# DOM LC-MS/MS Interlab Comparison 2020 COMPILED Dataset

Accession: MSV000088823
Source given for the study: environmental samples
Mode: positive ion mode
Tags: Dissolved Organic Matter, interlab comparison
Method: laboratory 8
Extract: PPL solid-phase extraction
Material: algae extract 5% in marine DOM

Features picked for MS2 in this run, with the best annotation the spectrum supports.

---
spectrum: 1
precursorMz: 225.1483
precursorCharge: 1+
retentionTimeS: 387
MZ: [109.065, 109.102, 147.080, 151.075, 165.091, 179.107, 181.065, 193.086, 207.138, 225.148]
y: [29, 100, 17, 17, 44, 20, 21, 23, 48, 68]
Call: Ion formula C13H21O3+; adduct and structure open. Estimated probability 1.00.
Assigned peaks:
  109.065 C7H9O+ loss of C6H12O2
  109.102 C8H13+ loss of C5H8O3
  147.080 C10H11O+ loss of C3H10O2
  151.075 C9H11O2+ loss of C4H10O
  165.091 C10H13O2+ loss of C3H8O
  179.107 C11H15O2+ loss of C2H6O
  207.138 C13H19O2+ loss of H2O
  225.148 C13H21O3+ precursor

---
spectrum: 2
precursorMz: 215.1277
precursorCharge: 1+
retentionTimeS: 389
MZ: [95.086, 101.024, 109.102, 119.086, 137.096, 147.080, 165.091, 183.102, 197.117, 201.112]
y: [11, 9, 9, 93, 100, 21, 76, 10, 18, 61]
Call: Ion formula C11H19O4+; adduct and structure open. Estimated probability 1.00.
Assigned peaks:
  95.086 C7H11+ loss of C4H8O4
  101.024 C4H5O3+ loss of C7H14O
  109.102 C8H13+ loss of C3H6O4
  119.086 C9H11+ loss of C2H8O4
  137.096 C9H13O+ loss of C2H6O3
  147.080 C10H11O+ loss of CH8O3
  165.091 C10H13O2+ loss of CH6O2
  183.102 C10H15O3+ loss of CH4O
  197.117 C11H17O3+ loss of H2O
  201.112 C10H17O4+ loss of CH2

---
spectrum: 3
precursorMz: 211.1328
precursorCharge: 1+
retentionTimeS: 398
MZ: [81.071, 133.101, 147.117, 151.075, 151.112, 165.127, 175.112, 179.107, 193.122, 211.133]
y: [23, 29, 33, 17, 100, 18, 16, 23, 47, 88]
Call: Ion formula C12H19O3+; adduct and structure open. Estimated probability 1.00.
Assigned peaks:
  81.071 C6H9+ loss of C6H10O3
  133.101 C10H13+ loss of C2H6O3
  147.117 C11H15+ loss of CH2O2 + H2O
  151.075 C9H11O2+ loss of C3H8O
  151.112 C10H15O+ loss of C2H4O2
  165.127 C11H17O+ loss of CH2O2
  175.112 C12H15O+ loss of 2 H2O
  179.107 C11H15O2+ loss of CH4O
  193.122 C12H17O2+ loss of H2O
  211.133 C12H19O3+ precursor

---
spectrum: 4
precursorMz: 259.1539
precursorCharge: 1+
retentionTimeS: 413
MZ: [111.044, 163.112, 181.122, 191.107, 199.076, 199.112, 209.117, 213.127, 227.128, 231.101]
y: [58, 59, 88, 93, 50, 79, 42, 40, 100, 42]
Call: Ion C13H23O5+, likely [M+H]+ of C13H22O5; structure open. Estimated probability 0.94.
Assigned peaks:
  111.044 C6H7O2+ loss of C7H16O3
  163.112 C11H15O+ loss of C2H8O4
  181.122 C11H17O2+ loss of C2H6O3
  191.107 C12H15O2+ loss of CH8O3
  209.117 C12H17O3+ loss of CH6O2
  227.128 C12H19O4+ loss of CH4O

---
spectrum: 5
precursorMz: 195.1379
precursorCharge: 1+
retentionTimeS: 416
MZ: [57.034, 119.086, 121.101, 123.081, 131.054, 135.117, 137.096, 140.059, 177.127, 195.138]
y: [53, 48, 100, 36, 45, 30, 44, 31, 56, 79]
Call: Ion formula C12H19O2+; adduct and structure open. Estimated probability 1.00.
Assigned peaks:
  57.034 C3H5O+ loss of C9H14O
  119.086 C9H11+ loss of C3H8O2
  121.101 C9H13+ loss of C3H6O2
  123.081 C8H11O+ loss of C4H8O
  135.117 C10H15+ loss of C2H4O2
  137.096 C9H13O+ loss of C3H6O
  177.127 C12H17O+ loss of H2O
  195.138 C12H19O2+ precursor

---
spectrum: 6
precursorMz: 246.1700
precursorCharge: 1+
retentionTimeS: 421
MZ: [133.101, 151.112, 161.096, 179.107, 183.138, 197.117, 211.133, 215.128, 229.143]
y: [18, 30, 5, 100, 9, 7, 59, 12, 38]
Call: Ion formula C12H24NO4+; adduct and structure open. Estimated probability 1.00.
Assigned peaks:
  133.101 C10H13+ loss of C2H11NO4
  151.112 C10H15O+ loss of C2H9NO3
  161.096 C11H13O+ loss of CH11NO3
  179.107 C11H15O2+ loss of CH9NO2
  183.138 C11H19O2+ loss of CH5NO2
  197.117 C11H17O3+ loss of CH7NO
  211.133 C12H19O3+ loss of H2O + NH3
  215.128 C11H19O4+ loss of CH5N
  229.143 C12H21O4+ loss of NH3

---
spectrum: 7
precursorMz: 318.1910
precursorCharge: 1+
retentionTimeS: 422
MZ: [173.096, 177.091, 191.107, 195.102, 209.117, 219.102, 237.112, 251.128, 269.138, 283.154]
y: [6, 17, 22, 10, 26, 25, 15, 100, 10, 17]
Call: Ion C15H28NO6+, likely [M+NH4]+ of C15H24O6; structure open. Estimated probability 0.99.
Assigned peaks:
  173.096 C12H13O+ loss of C3H15NO5
  191.107 C12H15O2+ loss of C3H13NO4
  209.117 C12H17O3+ loss of C3H11NO3
  219.102 C13H15O3+ loss of C2H13NO3
  237.112 C13H17O4+ loss of C2H11NO2
  251.128 C14H19O4+ loss of CH9NO2
  269.138 C14H21O5+ loss of CH7NO
  283.154 C15H23O5+ loss of H2O + NH3

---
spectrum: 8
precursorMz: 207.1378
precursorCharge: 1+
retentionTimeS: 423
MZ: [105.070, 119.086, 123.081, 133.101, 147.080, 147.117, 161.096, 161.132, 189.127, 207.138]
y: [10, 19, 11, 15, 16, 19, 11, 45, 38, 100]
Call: Ion formula C13H19O2+; adduct and structure open. Estimated probability 1.00.
Assigned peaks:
  105.070 C8H9+ loss of C5H10O2
  119.086 C9H11+ loss of C4H8O2
  123.081 C8H11O+ loss of C5H8O
  133.101 C10H13+ loss of C3H6O2
  147.080 C10H11O+ loss of C3H8O
  147.117 C11H15+ loss of C2H4O2
  161.096 C11H13O+ loss of C2H6O
  161.132 C12H17+ loss of CH2O2
  189.127 C13H17O+ loss of H2O
  207.138 C13H19O2+ precursor

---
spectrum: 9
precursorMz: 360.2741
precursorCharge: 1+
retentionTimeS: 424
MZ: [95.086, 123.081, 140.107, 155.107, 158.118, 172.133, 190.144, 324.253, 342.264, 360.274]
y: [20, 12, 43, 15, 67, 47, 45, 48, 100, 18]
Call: Ion C19H38NO5+, likely [M+H]+ of C19H37NO5; structure open. Estimated probability 0.98.
Assigned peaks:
  95.086 C7H11+
  123.081 C8H11O+
  140.107 C8H14NO+
  155.107 C9H15O2+
  158.118 C8H16NO2+
  172.133 C9H18NO2+ loss of C10H20O3
  190.144 C9H20NO3+ loss of C10H18O2
  324.253 C19H34NO3+ loss of 2 H2O
  342.264 C19H36NO4+ loss of H2O
  360.274 C19H38NO5+ precursor

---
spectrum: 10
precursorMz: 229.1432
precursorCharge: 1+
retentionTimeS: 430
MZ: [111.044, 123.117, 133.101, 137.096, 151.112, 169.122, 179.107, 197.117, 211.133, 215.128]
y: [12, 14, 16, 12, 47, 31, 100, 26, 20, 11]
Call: Ion C12H21O4+, likely [M+H]+ of C12H20O4; structure open. Estimated probability 0.97.
Assigned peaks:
  111.044 C6H7O2+ loss of C6H14O2
  123.117 C9H15+ loss of C3H6O4
  133.101 C10H13+ loss of C2H8O4
  137.096 C9H13O+ loss of C3H8O3
  151.112 C10H15O+ loss of C2H6O3
  169.122 C10H17O2+ loss of C2H4O2
  179.107 C11H15O2+ loss of CH6O2
  197.117 C11H17O3+ loss of CH4O
  211.133 C12H19O3+ loss of H2O
  215.128 C11H19O4+ loss of CH2

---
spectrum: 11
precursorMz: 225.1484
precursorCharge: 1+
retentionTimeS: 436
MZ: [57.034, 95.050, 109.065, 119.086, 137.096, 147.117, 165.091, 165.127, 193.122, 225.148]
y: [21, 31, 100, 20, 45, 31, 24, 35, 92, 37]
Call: Ion formula C13H21O3+; adduct and structure open. Estimated probability 1.00.
Assigned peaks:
  57.034 C3H5O+ loss of C10H16O2
  95.050 C6H7O+ loss of C7H14O2
  109.065 C7H9O+ loss of C6H12O2
  119.086 C9H11+ loss of C4H10O3
  137.096 C9H13O+ loss of C4H8O2
  147.117 C11H15+ loss of C2H6O3
  165.091 C10H13O2+ loss of C3H8O
  165.127 C11H17O+ loss of C2H4O2
  193.122 C12H17O2+ loss of CH4O
  225.148 C13H21O3+ precursor

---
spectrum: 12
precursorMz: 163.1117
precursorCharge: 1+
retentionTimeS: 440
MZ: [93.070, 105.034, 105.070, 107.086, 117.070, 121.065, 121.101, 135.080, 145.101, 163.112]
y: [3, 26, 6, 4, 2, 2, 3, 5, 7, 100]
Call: Ion formula C11H15O+; adduct and structure open. Estimated probability 1.00.
Assigned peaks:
  93.070 C7H9+ loss of C4H6O
  105.034 C7H5O+ loss of C4H10
  105.070 C8H9+ loss of C3H6O
  107.086 C8H11+ loss of C3H4O
  117.070 C9H9+ loss of C2H6O
  121.065 C8H9O+ loss of C3H6
  121.101 C9H13+ loss of C2H2O
  135.080 C9H11O+ loss of C2H4
  145.101 C11H13+ loss of H2O
  163.112 C11H15O+ precursor
